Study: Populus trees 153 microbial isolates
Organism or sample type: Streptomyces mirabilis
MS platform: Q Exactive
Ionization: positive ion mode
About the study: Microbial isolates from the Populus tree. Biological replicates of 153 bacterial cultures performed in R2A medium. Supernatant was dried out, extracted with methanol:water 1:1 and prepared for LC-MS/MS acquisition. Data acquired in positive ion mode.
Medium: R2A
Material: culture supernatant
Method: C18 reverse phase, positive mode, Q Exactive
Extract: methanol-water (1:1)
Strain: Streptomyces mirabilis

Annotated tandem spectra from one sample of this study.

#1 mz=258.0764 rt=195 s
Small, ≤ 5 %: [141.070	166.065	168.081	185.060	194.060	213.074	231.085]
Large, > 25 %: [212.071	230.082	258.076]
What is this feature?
Ion C14H12NO4+, likely [M+H]+ of C14H11NO4; structure open.
Fragment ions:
  m/z 141.070 C11H9+
  m/z 166.065 C12H8N+ (loss of C2H4O4)
  m/z 168.081 C12H10N+ (loss of C2H2O4)
  m/z 185.060 C12H9O2+ (loss of C2H3NO2)
  m/z 194.060 C13H8NO+ (loss of CH2O2 + H2O)
  m/z 212.071 C13H10NO2+ (loss of CH2O2)
  m/z 230.082 C13H12NO3+ (loss of CO)
  m/z 258.076 C14H12NO4+ precursor

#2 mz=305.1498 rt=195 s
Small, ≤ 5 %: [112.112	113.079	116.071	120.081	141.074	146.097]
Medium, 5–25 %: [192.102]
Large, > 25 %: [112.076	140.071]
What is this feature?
Ion C16H21N2O4+, likely [M+H]+ of C16H20N2O4; structure open. Class: Carboxylic acids and derivatives.
Ranked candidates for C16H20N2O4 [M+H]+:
  28% CC(=O)N1CCCC1C(=O)NC(Cc1ccccc1)C(=O)O
  6% CC(=O)NC(Cc1ccccc1)C(=O)N1CCCC1C(=O)O
  66% other
Fragment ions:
  m/z 112.076 C6H10NO+
  m/z 116.071 C5H10NO2+
  m/z 140.071 C7H10NO2+
  m/z 192.102 C11H14NO2+

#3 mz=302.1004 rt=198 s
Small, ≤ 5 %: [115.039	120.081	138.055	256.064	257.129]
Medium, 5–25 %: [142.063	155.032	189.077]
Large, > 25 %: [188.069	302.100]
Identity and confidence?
Ion C14H17NNaO5+, likely [M+Na]+ of C14H17NO5; structure open.
Ranked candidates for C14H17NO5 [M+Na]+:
  18% 5-[[(1S)-1-carboxy-2-phenylethyl]amino]-5-oxopentanoic acid, O=C(O)CCCC(=O)NC(Cc1ccccc1)C(=O)O
  82% other
Fragment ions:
  m/z 138.055 C7H8NO2+
  m/z 142.063 C8H9NNa+
  m/z 155.032 C5H8NaO4+
  m/z 188.069 C9H11NNaO2+
  m/z 189.077 C8H13O5+
  m/z 302.100 C14H17NNaO5+ precursor

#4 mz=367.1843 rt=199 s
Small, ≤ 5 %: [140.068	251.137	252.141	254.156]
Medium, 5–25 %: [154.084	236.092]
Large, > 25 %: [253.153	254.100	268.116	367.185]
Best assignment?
Ion C16H28N2NaO6+, likely [M+Na]+ of C16H28N2O6; structure open.
Ranked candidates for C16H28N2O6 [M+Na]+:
  7% CC(C)CC(NC(=O)CCCC(=O)O)C(=O)NC(C(=O)O)C(C)C (in silico)
  3% CC(C)CC(NC(=O)C(NC(=O)CCCC(=O)O)C(C)C)C(=O)O (in silico)
  90% other
Fragment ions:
  m/z 140.068 C5H11NNaO2+
  m/z 154.084 C6H13NNaO2+
  m/z 251.137 C11H20N2NaO3+
  m/z 253.153 C11H22N2NaO3+
  m/z 254.100 C10H17NNaO5+
  m/z 268.116 C11H19NNaO5+ (loss of C5H9NO)
  m/z 367.185 C16H28N2NaO6+ precursor

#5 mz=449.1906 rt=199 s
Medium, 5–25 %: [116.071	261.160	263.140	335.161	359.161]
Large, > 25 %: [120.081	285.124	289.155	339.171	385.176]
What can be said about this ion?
Ion C22H29N2O8+, likely [M+H]+ of C22H28N2O8; structure open.
Fragment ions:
  m/z 116.071 C5H10NO2+
  m/z 261.160 C15H21N2O2+
  m/z 263.140 C14H19N2O3+
  m/z 285.124 C16H17N2O3+
  m/z 289.155 C16H21N2O3+
  m/z 335.161 C17H23N2O5+
  m/z 339.171 C20H23N2O3+
  m/z 359.161 C19H23N2O5+ (loss of C3H6O3)
  m/z 385.176 C21H25N2O5+ (loss of CH2O2 + H2O)

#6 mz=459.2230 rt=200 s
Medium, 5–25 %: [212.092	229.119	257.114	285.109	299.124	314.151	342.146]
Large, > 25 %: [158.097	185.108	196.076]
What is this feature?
Ion C23H31N4O6+, likely [M+H]+ of C23H30N4O6; structure open.
Fragment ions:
  m/z 158.097 C11H12N+
  m/z 185.108 C12H13N2+
  m/z 196.076 C13H10NO+
  m/z 212.092 C10H14NO4+
  m/z 229.119 C10H17N2O4+
  m/z 257.114 C11H17N2O5+
  m/z 285.109 C12H17N2O6+
  m/z 299.124 C13H19N2O6+
  m/z 314.151 C17H20N3O3+
  m/z 342.146 C18H20N3O4+

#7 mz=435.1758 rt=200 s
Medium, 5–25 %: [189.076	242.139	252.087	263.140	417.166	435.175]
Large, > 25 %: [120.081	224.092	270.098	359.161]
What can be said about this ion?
Ion C21H27N2O8+, likely [M+H]+ of C21H26N2O8; structure open.
Fragment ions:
  m/z 189.076 C8H13O5+
  m/z 224.092 C11H14NO4+
  m/z 242.139 C12H20NO4+
  m/z 252.087 C12H14NO5+
  m/z 263.140 C14H19N2O3+
  m/z 270.098 C12H16NO6+
  m/z 359.161 C19H23N2O5+ (loss of C2H4O3)
  m/z 417.166 C21H25N2O7+ (loss of H2O)
  m/z 435.175 C21H27N2O8+ precursor

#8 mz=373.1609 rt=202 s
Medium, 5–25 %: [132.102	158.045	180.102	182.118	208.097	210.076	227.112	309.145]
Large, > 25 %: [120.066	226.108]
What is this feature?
Ion C16H25N2O8+, likely [M+H]+ of C16H24N2O8; structure open.
Fragment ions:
  m/z 132.102 C6H14NO2+
  m/z 158.045 C6H8NO4+
  m/z 180.102 C10H14NO2+
  m/z 182.118 C10H16NO2+
  m/z 208.097 C11H14NO3+
  m/z 210.076 C10H12NO4+
  m/z 226.108 C11H16NO4+
  m/z 309.145 C15H21N2O5+ (loss of CH2O2 + H2O)

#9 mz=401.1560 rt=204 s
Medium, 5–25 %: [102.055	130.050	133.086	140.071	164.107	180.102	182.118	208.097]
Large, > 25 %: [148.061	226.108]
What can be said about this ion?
Ion C17H25N2O9+, likely [M+H]+ of C17H24N2O9; structure open.
Fragment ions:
  m/z 102.055 C4H8NO2+
  m/z 130.050 C5H8NO3+
  m/z 133.086 C6H13O3+
  m/z 140.071 C7H10NO2+
  m/z 148.061 C5H10NO4+
  m/z 164.107 C10H14NO+
  m/z 180.102 C10H14NO2+
  m/z 182.118 C10H16NO2+
  m/z 208.097 C11H14NO3+
  m/z 226.108 C11H16NO4+

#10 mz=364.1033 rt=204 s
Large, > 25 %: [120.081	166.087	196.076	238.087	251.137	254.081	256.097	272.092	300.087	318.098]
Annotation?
Composition C17H18NO8+; not identified further.
Fragment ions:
  m/z 166.087 C9H12NO2+
  m/z 196.076 C13H10NO+
  m/z 238.087 C15H12NO2+
  m/z 254.081 C15H12NO3+
  m/z 256.097 C15H14NO3+
  m/z 272.092 C15H14NO4+ (loss of C2H4O4)
  m/z 300.087 C16H14NO5+ (loss of CH2O2 + H2O)
  m/z 318.098 C16H16NO6+ (loss of CH2O2)

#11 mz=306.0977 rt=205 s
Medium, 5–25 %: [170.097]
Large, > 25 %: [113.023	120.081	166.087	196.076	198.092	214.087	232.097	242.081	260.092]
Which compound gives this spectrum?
Composition C15H16NO6+; not identified further. Class: Carboxylic acids and derivatives.
Fragment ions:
  m/z 113.023 C5H5O3+
  m/z 166.087 C9H12NO2+
  m/z 170.097 C12H12N+
  m/z 196.076 C13H10NO+
  m/z 198.092 C13H12NO+
  m/z 214.087 C13H12NO2+ (loss of C2H4O4)
  m/z 232.097 C13H14NO3+ (loss of C2H2O3)
  m/z 242.081 C14H12NO3+ (loss of CH2O2 + H2O)
  m/z 260.092 C14H14NO4+ (loss of CH2O2)

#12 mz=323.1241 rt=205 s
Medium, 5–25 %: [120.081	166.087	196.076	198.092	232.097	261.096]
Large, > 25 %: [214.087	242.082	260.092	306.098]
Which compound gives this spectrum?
Composition C15H19N2O6+; not identified further. Class: Carboxylic acids and derivatives.
Fragment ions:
  m/z 166.087 C9H12NO2+
  m/z 196.076 C13H10NO+
  m/z 198.092 C13H12NO+
  m/z 214.087 C13H12NO2+
  m/z 232.097 C13H14NO3+ (loss of C2H5NO3)
  m/z 242.082 C14H12NO3+ (loss of CH7NO3)
  m/z 260.092 C14H14NO4+ (loss of CH5NO2)
  m/z 306.098 C15H16NO6+ (loss of NH3)
